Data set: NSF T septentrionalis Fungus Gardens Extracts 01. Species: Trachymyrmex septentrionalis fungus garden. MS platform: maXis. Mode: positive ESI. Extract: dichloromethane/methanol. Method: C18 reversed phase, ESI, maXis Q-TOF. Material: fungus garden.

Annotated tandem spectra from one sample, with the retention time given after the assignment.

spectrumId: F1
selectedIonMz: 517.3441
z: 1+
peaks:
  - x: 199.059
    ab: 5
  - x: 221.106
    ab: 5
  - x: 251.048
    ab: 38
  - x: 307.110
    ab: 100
    annotation: "C16H20O4P+"
  - x: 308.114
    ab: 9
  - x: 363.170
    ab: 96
    annotation: "C20H28O4P+ (C11H22 lost)"
  - x: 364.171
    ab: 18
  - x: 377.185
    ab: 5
    annotation: "C21H30O4P+ (C10H20 lost)"
  - x: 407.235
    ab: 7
    annotation: "C23H36O4P+ (C8H14 lost)"
  - x: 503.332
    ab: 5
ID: Likely formula C31H49O4P ([M+H]+, ion C31H50O4P+). Class: Organic phosphoric acids and derivatives. Confidence 0.91. Retention 9.8 min.
Possible structures for C31H49O4P [M+H]+ (probability): CC(C)OP(=O)(Oc1ccc(C(C)(C)C)cc1C(C)(C)C)Oc1ccc(C(C)(C)C)cc1C(C)(C)C (in silico) 14% | CCCOP(=O)(Oc1ccc(C(C)(C)C)cc1C(C)(C)C)Oc1ccc(C(C)(C)C)cc1C(C)(C)C (in silico) 6% | none of these 80%

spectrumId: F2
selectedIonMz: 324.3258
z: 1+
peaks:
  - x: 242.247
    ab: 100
    annotation: "C15H32NO+ (C6H10 lost)"
  - x: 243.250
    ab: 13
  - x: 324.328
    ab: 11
    annotation: "C21H42NO+ precursor"
ID: Likely formula C21H41NO ([M+H]+, ion C21H42NO+). Confidence 0.96. Retention 8.7 min.
Possible structures for C21H41NO [M+H]+ (probability): CCCCCCCCCCCCCCC(=O)NC1CCCCC1 (in silico) 10% | none of these 90%

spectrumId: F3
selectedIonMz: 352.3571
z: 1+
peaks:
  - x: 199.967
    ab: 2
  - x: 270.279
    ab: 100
    annotation: "C17H36NO+ (C6H10 lost)"
  - x: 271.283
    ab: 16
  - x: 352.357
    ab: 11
    annotation: "C23H46NO+ precursor"
ID: Likely formula C23H45NO ([M+H]+, ion C23H46NO+). Confidence 0.91. Retention 9.3 min.
Possible structures for C23H45NO [M+H]+ (probability): N-cyclohexylheptadecanamide, CCCCCCCCCCCCCCCCC(=O)NC1CCCCC1 25% | CCCCCCCCCCCCCCCC(=O)N(C)C1CCCCC1 (in silico) 4% | none of these 71%

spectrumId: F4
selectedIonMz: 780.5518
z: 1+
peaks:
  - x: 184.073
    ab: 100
    annotation: "C5H15NO4P+"
  - x: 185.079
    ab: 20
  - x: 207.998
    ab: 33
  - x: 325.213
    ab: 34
    annotation: "C15H34O5P+"
  - x: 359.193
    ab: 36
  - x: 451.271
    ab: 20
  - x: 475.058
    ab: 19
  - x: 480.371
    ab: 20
    annotation: "C29H53O3P+•"
  - x: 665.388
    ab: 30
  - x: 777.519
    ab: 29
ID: Lipid: PC 36:5 (C44H78NO8P, [M+H]+). Sum composition; the individual chains are not resolved. Retention 7.6 min.

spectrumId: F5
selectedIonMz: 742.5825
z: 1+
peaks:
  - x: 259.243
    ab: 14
    annotation: "C19H31+"
  - x: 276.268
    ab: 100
    annotation: "C19H34N+"
  - x: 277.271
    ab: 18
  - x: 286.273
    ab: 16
    annotation: "C17H36NO2+"
  - x: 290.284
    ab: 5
    annotation: "C20H36N+"
  - x: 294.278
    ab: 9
    annotation: "C19H36NO+"
  - x: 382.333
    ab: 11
    annotation: "C23H44NO3+"
  - x: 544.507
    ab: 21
    annotation: "C36H66NO2+ (C6H14O7 lost)"
  - x: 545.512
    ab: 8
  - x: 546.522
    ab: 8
    annotation: "C36H68NO2+ (C6H12O7 lost)"
ID: [M+H]+ of HexCer 36:2;O3, C42H79NO9. Confidence 0.95. Retention 9.9 min.

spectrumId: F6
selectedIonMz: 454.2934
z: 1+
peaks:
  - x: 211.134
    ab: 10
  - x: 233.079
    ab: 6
    annotation: "C6H18O7P+"
  - x: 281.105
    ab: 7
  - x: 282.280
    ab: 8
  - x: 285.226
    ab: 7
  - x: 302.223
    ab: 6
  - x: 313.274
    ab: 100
    annotation: "C19H37O3+ (C2H8NO4P lost)"
  - x: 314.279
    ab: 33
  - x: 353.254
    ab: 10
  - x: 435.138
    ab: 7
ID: Fragments are those of a lysophosphatidylethanolamine. Mass fits LPE 16:0, C21H44NO7P, as [M+H]+. Retention 6.5 min.

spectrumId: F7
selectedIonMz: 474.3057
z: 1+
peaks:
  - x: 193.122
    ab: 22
    annotation: "C12H17O2+"
  - x: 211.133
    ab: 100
    annotation: "C12H19O3+"
  - x: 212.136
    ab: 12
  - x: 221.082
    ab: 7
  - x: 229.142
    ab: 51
    annotation: "C12H21O4+"
  - x: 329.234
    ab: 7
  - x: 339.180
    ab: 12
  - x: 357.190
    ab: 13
    annotation: "C18H29O7+ (C6H15NO lost)"
  - x: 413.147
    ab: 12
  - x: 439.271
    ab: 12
    annotation: "C24H39O7+ (H2O + NH3 lost)"
ID: The ion is C24H44NO8+. Confidence 0.99. Retention 6.8 min.

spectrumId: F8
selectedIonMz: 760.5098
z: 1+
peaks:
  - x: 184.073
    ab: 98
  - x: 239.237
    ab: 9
    annotation: "C16H31O+"
  - x: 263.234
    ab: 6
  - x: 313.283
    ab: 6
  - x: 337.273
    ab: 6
    annotation: "C21H37O3+"
  - x: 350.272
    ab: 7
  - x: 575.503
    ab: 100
    annotation: "C37H67O4+ (C3H8NO6P lost)"
  - x: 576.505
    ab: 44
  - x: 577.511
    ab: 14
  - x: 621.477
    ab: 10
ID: PS 34:2, C40H74NO10P, [M+H]+; phosphatidylserine by its class-specific fragments. Sum composition; the individual chains are not resolved. Retention 12.2 min.

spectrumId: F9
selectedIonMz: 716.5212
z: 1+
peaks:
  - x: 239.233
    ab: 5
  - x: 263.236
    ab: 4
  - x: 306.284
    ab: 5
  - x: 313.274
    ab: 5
    annotation: "C19H37O3+"
  - x: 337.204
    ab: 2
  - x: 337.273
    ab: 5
    annotation: "C21H37O3+"
  - x: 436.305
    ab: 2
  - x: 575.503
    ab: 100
    annotation: "C37H67O4+ (C2H8NO4P lost)"
  - x: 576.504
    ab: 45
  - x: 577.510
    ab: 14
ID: [M+H]+ of PE 34:2, C39H74NO8P (rule-based lipid annotation). Retention 8.2 min.

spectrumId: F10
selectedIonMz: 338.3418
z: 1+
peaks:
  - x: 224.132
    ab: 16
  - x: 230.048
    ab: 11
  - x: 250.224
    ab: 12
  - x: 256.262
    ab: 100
    annotation: "C16H34NO+ (C6H10 lost)"
  - x: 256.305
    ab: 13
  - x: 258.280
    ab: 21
    annotation: "C16H36NO+ (C6H8 lost)"
  - x: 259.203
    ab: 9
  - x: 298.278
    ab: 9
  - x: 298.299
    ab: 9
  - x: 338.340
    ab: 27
    annotation: "C22H44NO+ precursor"
ID: The ion is C22H44NO+. Confidence 0.93. Retention 9.7 min.
Possible structures for C22H43NO [M+H]+ (probability): N-cyclohexylhexadecanamide, CCCCCCCCCCCCCCCC(=O)NC1CCCCC1 23% | none of these 77%

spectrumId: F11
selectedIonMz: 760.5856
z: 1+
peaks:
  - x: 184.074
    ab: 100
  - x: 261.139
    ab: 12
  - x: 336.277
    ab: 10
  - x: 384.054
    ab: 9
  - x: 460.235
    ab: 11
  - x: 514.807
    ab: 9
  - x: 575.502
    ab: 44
    annotation: "C37H67O4+ (C5H16NO4P lost)"
  - x: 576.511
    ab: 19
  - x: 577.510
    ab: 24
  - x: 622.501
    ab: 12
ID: phosphatidylcholine; PC 34:1; C42H82NO8P; [M+H]+. Retention 7.4 min.

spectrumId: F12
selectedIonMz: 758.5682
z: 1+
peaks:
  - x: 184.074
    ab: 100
    annotation: "C5H15NO4P+"
  - x: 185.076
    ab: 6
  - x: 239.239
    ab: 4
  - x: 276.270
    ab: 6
    annotation: "C19H34N+"
  - x: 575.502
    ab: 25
    annotation: "C37H67O4+ (C5H14NO4P lost)"
  - x: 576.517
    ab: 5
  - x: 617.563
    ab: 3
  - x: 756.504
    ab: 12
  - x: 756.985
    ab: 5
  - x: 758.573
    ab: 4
    annotation: "C42H81NO8P+ precursor"
ID: Level 3: PC 34:2 | C42H80NO8P | [M+H]+. Sum composition; the individual chains are not resolved. Retention 9.8 min.

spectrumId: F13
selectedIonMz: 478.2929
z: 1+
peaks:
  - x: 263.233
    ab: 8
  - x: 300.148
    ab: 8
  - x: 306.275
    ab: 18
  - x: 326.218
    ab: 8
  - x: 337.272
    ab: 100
    annotation: "C21H37O3+ (C2H8NO4P lost)"
  - x: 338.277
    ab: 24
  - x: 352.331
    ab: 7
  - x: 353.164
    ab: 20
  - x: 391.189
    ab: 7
    annotation: "C18H32O7P+ (C5H13N lost)"
  - x: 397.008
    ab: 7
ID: LPE 18:2, C23H44NO7P, [M+H]+; lysophosphatidylethanolamine by its class-specific fragments. Double-bond position and branching are not determined. Retention 6.2 min.

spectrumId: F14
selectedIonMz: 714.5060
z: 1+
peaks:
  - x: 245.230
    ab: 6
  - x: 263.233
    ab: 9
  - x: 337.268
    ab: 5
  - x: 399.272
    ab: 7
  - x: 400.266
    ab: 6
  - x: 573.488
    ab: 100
    annotation: "C37H65O4+ (C2H8NO4P lost)"
  - x: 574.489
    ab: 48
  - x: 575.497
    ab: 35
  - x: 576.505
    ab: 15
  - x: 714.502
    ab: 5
    annotation: "C39H73NO8P+ precursor"
ID: Lipid: PE 34:3 (C39H72NO8P, [M+H]+). Only the total of carbons and double bonds is known. Retention 10.0 min.
